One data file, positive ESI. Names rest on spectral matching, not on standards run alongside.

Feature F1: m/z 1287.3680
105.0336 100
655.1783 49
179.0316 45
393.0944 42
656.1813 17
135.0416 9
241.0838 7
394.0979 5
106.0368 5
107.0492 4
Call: Not annotated. It comes off at 288 s.

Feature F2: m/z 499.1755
179.0339 100 C9H7O4+
197.0444 64 C9H9O5+
299.0908 56 C17H15O5+
287.0910 35 C16H15O5+
213.0910 22 C14H13O2+
107.0492 14 C7H7O+
167.0339 11 C8H7O4+
147.0441 10
300.0941 10
180.0373 9
393.1335 8 C23H21O6+ (C7H6O lost)
379.1178 8 C22H19O6+ (C8H8O lost)
285.0755 8 C16H13O5+
205.0497 7 C11H9O4+
273.0756 7 C15H13O5+
111.0441 6 C6H7O2+
288.0946 6
198.0479 6
Call: Likely formula C30H26O7 ([M+H]+, ion C30H27O7+). It comes off at 288 s.
Chance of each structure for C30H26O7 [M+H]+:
- COc1c(Cc2ccccc2O)c(O)c2c(c1Cc1ccccc1O)OC(c1ccc(O)cc1)CC2=O (in silico), p=0.04
- COc1c(Cc2ccccc2O)c(O)c(Cc2ccccc2O)c(O)c1C(=O)C=Cc1cccc(O)c1 (in silico), p=0.03
- COc1c(Cc2ccccc2O)c(O)c(Cc2ccccc2O)c2c1C(=O)CC(c1ccc(O)cc1)O2 (in silico), p=0.03
- something else, p=0.90

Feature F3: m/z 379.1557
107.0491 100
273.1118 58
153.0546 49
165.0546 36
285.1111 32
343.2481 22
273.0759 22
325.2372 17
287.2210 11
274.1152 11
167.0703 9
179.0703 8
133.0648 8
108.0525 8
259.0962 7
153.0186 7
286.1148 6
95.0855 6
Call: No confident match or formula. It comes off at 288 s.

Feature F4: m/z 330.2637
81.0701 100 C6H9+
93.0699 78 C7H9+
67.0546 67 C5H7+
195.1380 66
95.0855 63 C7H11+
139.1117 61 C9H15O+ (C9H21NO3 lost)
277.2157 55 C18H29O2+ (2 H2O + NH3 lost)
149.1325 53 C11H17+ (C7H19NO4 lost)
107.0855 40 C8H11+
121.1012 40 C9H13+
135.1168 39 C10H15+ (C8H21NO4 lost)
79.0545 39 C6H7+
69.0702 38 C5H9+
133.1012 37 C10H13+ (C8H23NO4 lost)
83.0857 32 C6H11+
295.2259 30 C18H31O3+ (H2O + NH3 lost)
159.1169 30 C12H15+ (C6H21NO4 lost)
97.0649 29 C6H9O+
Call: Likely formula C18H32O4 ([M+NH4]+, ion C18H36NO4+). It comes off at 288 s.

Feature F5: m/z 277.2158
277.2158 100 C18H29O2+ (precursor)
93.0699 49 C7H9+ (C11H20O2 lost)
107.0855 32 C8H11+ (C10H18O2 lost)
81.0701 32 C6H9+ (C12H20O2 lost)
135.1168 28 C10H15+ (C8H14O2 lost)
121.1012 26 C9H13+ (C9H16O2 lost)
79.0544 25 C6H7+ (C12H22O2 lost)
95.0856 24 C7H11+ (C11H18O2 lost)
67.0546 24 C5H7+
107.0491 24 C7H7O+ (C11H22O lost)
149.1325 19 C11H17+ (C7H12O2 lost)
147.1168 17 C11H15+ (C7H14O2 lost)
187.0335 17
133.1012 17 C10H13+ (C8H16O2 lost)
69.0702 15 C5H9+
109.1012 15 C8H13+ (C10H16O2 lost)
119.0855 15 C9H11+ (C9H18O2 lost)
161.1326 15 C12H17+ (C6H12O2 lost)
Call: Ion formula C18H29O2+; adduct and structure open. It comes off at 292 s.

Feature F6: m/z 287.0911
287.0911 100 C16H15O5+ (precursor)
167.0340 74 C8H7O4+ (C8H8O lost)
147.0441 53
168.0373 6
148.0474 6
119.0491 5 C8H7O+ (C8H8O4 lost)
185.0444 3
165.0548 3 C9H9O3+ (C7H6O2 lost)
107.0491 2 C7H7O+ (C9H8O4 lost)
Call: C16H14O5, seen as [M+H]+. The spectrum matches Sakuranetin, Oc1ccc(C2CC(=O)c3c(O)cc(OC)cc3O2)cc1 (MSI level 2). Class: Flavonoids. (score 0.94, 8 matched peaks). It comes off at 295 s.

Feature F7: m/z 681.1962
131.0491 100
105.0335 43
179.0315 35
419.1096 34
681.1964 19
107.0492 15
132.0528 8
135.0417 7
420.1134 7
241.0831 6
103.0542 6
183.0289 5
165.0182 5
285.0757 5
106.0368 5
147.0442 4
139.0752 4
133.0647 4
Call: Unknown. It comes off at 297 s.

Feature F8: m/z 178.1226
178.1226 100 C11H16NO+ (precursor)
119.0492 48 C8H7O+ (C3H9N lost)
58.0656 21 C3H8N+ (C8H8O lost)
91.0543 12 C7H7+ (C4H9NO lost)
120.0525 5
59.0733 1
Call: Ion formula C11H16NO+; adduct and structure open. Likely class: Benzene and substituted derivatives. It comes off at 298 s.
Chance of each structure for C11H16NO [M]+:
- (3-formylphenyl)methyl-trimethylazanium, C[N+](C)(C)Cc1cccc(C=O)c1, p=0.34
- (2-formylphenyl)methyl-trimethylazanium, C[N+](C)(C)Cc1ccccc1C=O, p=0.27
- trimethyl(phenacyl)azanium, C[N+](C)(C)CC(=O)c1ccccc1, p=0.16
- (4-formylphenyl)methyl-trimethylazanium, C[N+](C)(C)Cc1ccc(C=O)cc1, p=0.04
- something else, p=0.19

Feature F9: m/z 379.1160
183.0289 100 C8H7O5+ (C14H12O lost)
285.0754 93 C16H13O5+ (C6H6O lost)
165.0183 92 C8H5O4+
107.0491 48 C7H7O+
273.0755 47 C15H13O5+ (C7H6O lost)
379.1168 19 C22H19O6+ (precursor)
105.0336 19 C7H5O+
286.0786 16
166.0218 10
106.0369 8
153.0184 8 C7H5O4+
274.0789 8
83.0859 8 C6H11+
184.0323 8
147.0444 7
191.0340 6 C10H7O4+ (C12H12O2 lost)
121.0646 5 C8H9O+
191.0709 5 C11H11O3+ (C11H8O3 lost)
Call: Likely formula C22H18O6 ([M+H]+, ion C22H19O6+). Likely class: Diarylheptanoids. It comes off at 298 s.
Chance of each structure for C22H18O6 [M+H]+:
- Phelligrin A, O=C1CC(c2ccc(O)cc2)Oc2cc(O)c(Cc3ccccc3O)c(O)c21, p=0.07
- O=C1CC(c2ccc(O)cc2)Oc2c(Cc3ccccc3O)c(O)cc(O)c21 (in silico), p=0.04
- something else, p=0.89

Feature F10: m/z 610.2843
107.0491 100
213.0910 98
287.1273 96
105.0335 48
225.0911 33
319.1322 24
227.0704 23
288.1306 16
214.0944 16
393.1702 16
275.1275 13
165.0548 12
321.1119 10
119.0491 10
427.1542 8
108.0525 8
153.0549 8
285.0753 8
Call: Unknown. It comes off at 299 s.

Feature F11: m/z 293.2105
293.2105 100 C18H29O3+ (precursor)
275.2002 53 C18H27O2+ (H2O lost)
81.0701 25 C6H9+
95.0856 21 C7H11+ (C11H18O3 lost)
93.0699 19 C7H9+
95.0492 18 C6H7O+ (C12H22O2 lost)
107.0856 18 C8H11+ (C10H18O3 lost)
163.1118 17 C11H15O+ (C7H14O2 lost)
67.0546 17 C5H7+
133.1012 17 C10H13+ (C8H16O3 lost)
165.1274 16 C11H17O+ (C7H12O2 lost)
105.0699 16 C8H9+ (C10H20O3 lost)
121.1013 15 C9H13+ (C9H16O3 lost)
119.0855 15 C9H11+ (C9H18O3 lost)
79.0544 14 C6H7+
151.1118 13 C10H15O+ (C8H14O2 lost)
149.0962 13 C10H13O+ (C8H16O2 lost)
145.1013 13 C11H13+ (C7H16O3 lost)
Call: Ion formula C18H29O3+; adduct and structure open. Likely class: Fatty Acyls. It comes off at 302 s.

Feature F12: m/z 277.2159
93.0699 100 C7H9+ (C11H20O2 lost)
135.1167 75 C10H15+ (C8H14O2 lost)
121.1012 70 C9H13+ (C9H16O2 lost)
107.0855 61 C8H11+ (C10H18O2 lost)
79.0544 57 C6H7+ (C12H22O2 lost)
277.2158 51 C18H29O2+ (precursor)
81.0700 33 C6H9+ (C12H20O2 lost)
149.1325 29 C11H17+ (C7H12O2 lost)
95.0855 27 C7H11+ (C11H18O2 lost)
67.0546 24 C5H7+
133.1011 17 C10H13+ (C8H16O2 lost)
109.1012 17 C8H13+ (C10H16O2 lost)
69.0702 16 C5H9+
119.0855 13 C9H11+ (C9H18O2 lost)
91.0542 12 C7H7+ (C11H22O2 lost)
55.0547 11 C4H7+
83.0856 11 C6H11+ (C12H18O2 lost)
105.0699 11 C8H9+ (C10H20O2 lost)
Call: Ion formula C18H29O2+; adduct and structure open. Likely class: Fatty Acyls. It comes off at 303 s.

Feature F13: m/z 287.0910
287.0909 100 C16H15O5+ (precursor)
167.0339 68 C8H7O4+ (C8H8O lost)
147.0440 51
168.0373 6
148.0474 5
119.0491 4 C8H7O+ (C8H8O4 lost)
185.0444 4
Call: C16H14O5, seen as [M+H]+. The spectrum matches Sakuranetin, COc1cc(O)c2c(c1)OC(c1ccc(O)cc1)CC2=O (MSI level 2). Compound class: Phenylpropanoids and polyketides / Flavonoids. It comes off at 305 s.

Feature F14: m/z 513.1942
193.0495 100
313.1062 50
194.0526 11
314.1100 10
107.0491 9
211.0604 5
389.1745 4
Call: Unknown. It comes off at 306 s.

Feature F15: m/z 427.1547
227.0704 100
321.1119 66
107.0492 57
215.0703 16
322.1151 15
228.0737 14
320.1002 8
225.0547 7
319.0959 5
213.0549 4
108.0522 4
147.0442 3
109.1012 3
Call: Unassigned. It comes off at 306 s.

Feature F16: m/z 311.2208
293.2105 100 C18H29O3+ (H2O lost)
275.2002 31 C18H27O2+ (2 H2O lost)
194.1256 29
125.0961 27 C8H13O+ (C10H18O3 lost)
294.2138 23
81.0700 23 C6H9+
95.0855 22 C7H11+
109.1012 18 C8H13+
133.1012 17 C10H13+ (C8H18O4 lost)
67.0546 17 C5H7+
107.0855 16 C8H11+
193.1222 16 C12H17O2+ (C6H14O2 lost)
93.0699 15 C7H9+
55.0547 14 C4H7+
55.0183 13 C3H3O+
151.1117 13 C10H15O+ (C8H16O3 lost)
247.2056 12 C17H27O+ (CH2O2 + H2O lost)
83.0857 12 C6H11+
Call: Ion formula C18H31O4+; adduct and structure open. It comes off at 307 s.

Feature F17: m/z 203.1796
203.1795 100 C15H23+ (precursor)
109.1012 55 C8H13+ (C7H10 lost)
95.0855 33 C7H11+ (C8H12 lost)
147.1168 29 C11H15+ (C4H8 lost)
119.0855 23 C9H11+ (C6H12 lost)
107.0855 20 C8H11+ (C7H12 lost)
161.1326 16 C12H17+ (C3H6 lost)
133.1012 14 C10H13+ (C5H10 lost)
81.0700 14 C6H9+ (C9H14 lost)
105.0699 12 C8H9+ (C7H14 lost)
93.0699 12 C7H9+ (C8H14 lost)
121.1012 8 C9H13+ (C6H10 lost)
123.1168 6 C9H15+ (C6H8 lost)
110.1045 5
175.1481 4 C13H19+ (C2H4 lost)
148.1201 4
67.0546 4 C5H7+ (C10H16 lost)
69.0702 3 C5H9+ (C10H14 lost)
Call: Ion formula C15H23+; adduct and structure open. It comes off at 308 s.

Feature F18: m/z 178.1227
178.1226 100 C11H16NO+ (precursor)
119.0492 48 C8H7O+ (C3H9N lost)
58.0656 19 C3H8N+ (C8H8O lost)
91.0542 13 C7H7+ (C4H9NO lost)
120.0525 5
59.0735 2
Call: Ion formula C11H16NO+; adduct and structure open. Likely class: Benzene and substituted derivatives. It comes off at 310 s.
Chance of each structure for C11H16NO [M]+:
- (3-formylphenyl)methyl-trimethylazanium, C[N+](C)(C)Cc1cccc(C=O)c1, p=0.34
- (2-formylphenyl)methyl-trimethylazanium, C[N+](C)(C)Cc1ccccc1C=O, p=0.27
- trimethyl(phenacyl)azanium, C[N+](C)(C)CC(=O)c1ccccc1, p=0.16
- (4-formylphenyl)methyl-trimethylazanium, C[N+](C)(C)Cc1ccc(C=O)cc1, p=0.04
- something else, p=0.19

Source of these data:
Organism: Mus musculus
Acquired on: Q Exactive
Study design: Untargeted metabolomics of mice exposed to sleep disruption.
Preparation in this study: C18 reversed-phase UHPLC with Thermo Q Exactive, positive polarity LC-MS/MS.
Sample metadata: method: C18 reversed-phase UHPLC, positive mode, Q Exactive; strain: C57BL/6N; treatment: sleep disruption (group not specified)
Title: ONR MouseStudy
